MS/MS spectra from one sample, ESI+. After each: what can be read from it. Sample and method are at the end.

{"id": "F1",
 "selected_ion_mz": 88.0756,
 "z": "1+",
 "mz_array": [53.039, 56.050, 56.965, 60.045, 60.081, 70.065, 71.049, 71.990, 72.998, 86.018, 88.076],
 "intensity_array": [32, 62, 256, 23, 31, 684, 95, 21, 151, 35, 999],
 "annotation": ["C4H5+ (loss of H2O + NH3)", "C3H6N+ (loss of CH4O)", "", "", "C3H10N+ (loss of CO)", "C4H8N+ (loss of H2O)", "C4H7O+ (loss of NH3)", "", "", "", "C4H10NO+ (precursor)"]}
-> Ion formula C4H10NO+; adduct and structure open. May be an in-source fragment. Observed at 349 s.

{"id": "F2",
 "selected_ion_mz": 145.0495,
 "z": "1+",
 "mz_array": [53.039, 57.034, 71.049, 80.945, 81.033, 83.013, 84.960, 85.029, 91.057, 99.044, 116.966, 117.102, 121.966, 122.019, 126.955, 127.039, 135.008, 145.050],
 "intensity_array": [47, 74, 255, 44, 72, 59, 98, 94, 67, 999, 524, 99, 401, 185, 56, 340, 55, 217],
 "annotation": ["C4H5+ (loss of C2H4O4)", "C3H5O+ (loss of C3H4O3)", "C4H7O+ (loss of C2H2O3)", "", "C5H5O+ (loss of CH2O2 + H2O)", "C4H3O2+ (loss of C2H6O2)", "", "C4H5O2+ (loss of C2H4O2)", "", "C5H7O2+ (loss of CH2O2)", "", "", "", "", "", "C6H7O3+ (loss of H2O)", "", "C6H9O4+ (precursor)"]}
-> Ion formula C6H9O4+; adduct and structure open. Observed at 350 s.

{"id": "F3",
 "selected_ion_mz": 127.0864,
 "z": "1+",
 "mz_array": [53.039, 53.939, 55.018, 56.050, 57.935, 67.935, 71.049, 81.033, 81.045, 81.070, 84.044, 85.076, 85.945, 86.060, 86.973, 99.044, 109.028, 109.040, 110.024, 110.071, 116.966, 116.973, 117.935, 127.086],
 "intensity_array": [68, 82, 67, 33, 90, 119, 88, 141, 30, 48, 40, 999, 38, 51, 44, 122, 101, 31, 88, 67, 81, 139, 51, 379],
 "annotation": ["C4H5+ (loss of C2H6N2O)", "", "C3H3O+ (loss of C3H8N2)", "", "", "", "C4H7O+ (loss of C2H4N2)", "C5H5O+ (loss of CH6N2)", "", "", "", "C4H9N2+ (loss of C2H2O)", "", "C4H8NO+ (loss of C2H3N)", "", "", "", "", "", "", "", "", "", "C6H11N2O+ (precursor)"]}
-> Ion formula C6H11N2O+; adduct and structure open. Observed at 350 s.

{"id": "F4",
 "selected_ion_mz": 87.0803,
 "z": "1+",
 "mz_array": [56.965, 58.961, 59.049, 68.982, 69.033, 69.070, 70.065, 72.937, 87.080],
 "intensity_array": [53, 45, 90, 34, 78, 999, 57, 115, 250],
 "annotation": ["", "", "C3H7O+ (loss of C2H4)", "", "", "C5H9+ (loss of H2O)", "", "", "C5H11O+ (precursor)"]}
-> C5H11O+; most likely C5H10O as [M+H]+. No structure assigned. Likely class: Organooxygen compounds. Observed at 351 s.
Possible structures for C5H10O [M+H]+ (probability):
Cyclopentanol, OC1CCCC1, p=19%
2-methyl-3-buten-2-ol, C=CC(C)(C)O, p=5%
something else, p=76%

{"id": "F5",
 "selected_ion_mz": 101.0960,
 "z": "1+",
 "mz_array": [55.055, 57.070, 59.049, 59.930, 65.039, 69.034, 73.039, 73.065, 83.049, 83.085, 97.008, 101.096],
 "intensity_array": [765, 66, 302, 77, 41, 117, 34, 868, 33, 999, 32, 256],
 "annotation": ["C4H7+ (loss of C2H6O)", "C4H9+ (loss of C2H4O)", "C3H7O+ (loss of C3H6)", "", "", "", "", "C4H9O+ (loss of C2H4)", "", "C6H11+ (loss of H2O)", "", "C6H13O+ (precursor)"]}
-> C6H13O+; most likely C6H12O as [M+H]+. No structure assigned. Observed at 352 s.

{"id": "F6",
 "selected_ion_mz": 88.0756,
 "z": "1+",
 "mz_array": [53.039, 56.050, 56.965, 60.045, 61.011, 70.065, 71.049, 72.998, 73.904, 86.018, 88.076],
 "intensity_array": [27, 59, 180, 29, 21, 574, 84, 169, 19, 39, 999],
 "annotation": ["C4H5+ (loss of H2O + NH3)", "C3H6N+ (loss of CH4O)", "", "C2H6NO+ (loss of C2H4)", "", "C4H8N+ (loss of H2O)", "C4H7O+ (loss of NH3)", "", "", "", "C4H10NO+ (precursor)"]}
-> Ion formula C4H10NO+; adduct and structure open. May be an in-source fragment. Observed at 356 s.

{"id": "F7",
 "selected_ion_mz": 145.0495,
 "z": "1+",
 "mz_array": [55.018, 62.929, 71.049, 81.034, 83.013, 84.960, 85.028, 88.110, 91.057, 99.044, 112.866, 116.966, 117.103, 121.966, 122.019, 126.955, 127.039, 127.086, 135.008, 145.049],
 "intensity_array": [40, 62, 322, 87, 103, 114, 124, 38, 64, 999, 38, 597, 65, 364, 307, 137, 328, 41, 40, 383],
 "annotation": ["", "", "C4H7O+ (loss of C2H2O3)", "C5H5O+ (loss of CH2O2 + H2O)", "C4H3O2+ (loss of C2H6O2)", "", "C4H5O2+ (loss of C2H4O2)", "", "", "C5H7O2+ (loss of CH2O2)", "", "", "", "", "", "", "C6H7O3+ (loss of H2O)", "", "", "C6H9O4+ (precursor)"]}
-> Ion formula C6H9O4+; adduct and structure open. Observed at 357 s.

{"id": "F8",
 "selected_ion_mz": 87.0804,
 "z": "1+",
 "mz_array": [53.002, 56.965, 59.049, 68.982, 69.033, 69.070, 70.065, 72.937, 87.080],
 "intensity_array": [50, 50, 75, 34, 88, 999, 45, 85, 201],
 "annotation": ["", "", "C3H7O+ (loss of C2H4)", "", "", "C5H9+ (loss of H2O)", "", "", "C5H11O+ (precursor)"]}
-> C5H11O+; most likely C5H10O as [M+H]+. No structure assigned. Observed at 358 s.
Possible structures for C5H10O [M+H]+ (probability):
Cyclopentanol, OC1CCCC1, p=19%
2-methyl-3-buten-2-ol, C=CC(C)(C)O, p=5%
something else, p=76%

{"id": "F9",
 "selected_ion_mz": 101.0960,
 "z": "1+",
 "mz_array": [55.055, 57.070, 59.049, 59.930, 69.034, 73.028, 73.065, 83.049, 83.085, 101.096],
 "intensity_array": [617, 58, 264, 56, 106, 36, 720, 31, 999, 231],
 "annotation": ["C4H7+ (loss of C2H6O)", "C4H9+ (loss of C2H4O)", "C3H7O+ (loss of C3H6)", "", "", "", "C4H9O+ (loss of C2H4)", "", "C6H11+ (loss of H2O)", "C6H13O+ (precursor)"]}
-> C6H13O+; most likely C6H12O as [M+H]+. No structure assigned. Observed at 359 s.

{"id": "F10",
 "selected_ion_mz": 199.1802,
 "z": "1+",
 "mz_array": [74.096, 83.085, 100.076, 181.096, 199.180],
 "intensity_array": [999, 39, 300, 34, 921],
 "annotation": ["C4H12N+", "", "C5H10NO+ (loss of C6H13N)", "", "C11H23N2O+ (precursor)"]}
-> C11H23N2O+; most likely C11H22N2O as [M+H]+. No structure assigned. Observed at 361 s.
Possible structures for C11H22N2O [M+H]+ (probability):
3-cyclohexyl-1,1-diethylurea, CCN(CC)C(=O)NC1CCCCC1, p=20%
something else, p=80%

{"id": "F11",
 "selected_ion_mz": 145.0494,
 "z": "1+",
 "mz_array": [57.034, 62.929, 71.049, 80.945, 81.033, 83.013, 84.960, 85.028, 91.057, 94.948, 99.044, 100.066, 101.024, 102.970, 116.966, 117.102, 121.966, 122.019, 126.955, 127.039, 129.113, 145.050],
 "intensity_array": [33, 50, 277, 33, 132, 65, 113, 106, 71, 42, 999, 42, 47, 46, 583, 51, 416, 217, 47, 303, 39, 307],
 "annotation": ["", "", "C4H7O+ (loss of C2H2O3)", "", "C5H5O+ (loss of CH2O2 + H2O)", "C4H3O2+ (loss of C2H6O2)", "", "C4H5O2+ (loss of C2H4O2)", "", "", "C5H7O2+ (loss of CH2O2)", "", "C4H5O3+ (loss of C2H4O)", "", "", "", "", "", "", "C6H7O3+ (loss of H2O)", "", "C6H9O4+ (precursor)"]}
-> Ion formula C6H9O4+; adduct and structure open. May be an in-source fragment. Observed at 364 s.

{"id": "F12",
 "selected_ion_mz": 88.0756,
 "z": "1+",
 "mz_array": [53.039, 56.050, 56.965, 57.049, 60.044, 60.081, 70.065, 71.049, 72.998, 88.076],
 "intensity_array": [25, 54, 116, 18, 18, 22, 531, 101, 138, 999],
 "annotation": ["C4H5+ (loss of H2O + NH3)", "C3H6N+ (loss of CH4O)", "", "", "", "C3H10N+ (loss of CO)", "C4H8N+ (loss of H2O)", "C4H7O+ (loss of NH3)", "", "C4H10NO+ (precursor)"]}
-> Ion formula C4H10NO+; adduct and structure open. May be an in-source fragment. Observed at 364 s.

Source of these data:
Organism: Homo sapiens
Run details: method: LC-MS/MS positive, data-dependent MS2 setting IE0; material: plasma
Title: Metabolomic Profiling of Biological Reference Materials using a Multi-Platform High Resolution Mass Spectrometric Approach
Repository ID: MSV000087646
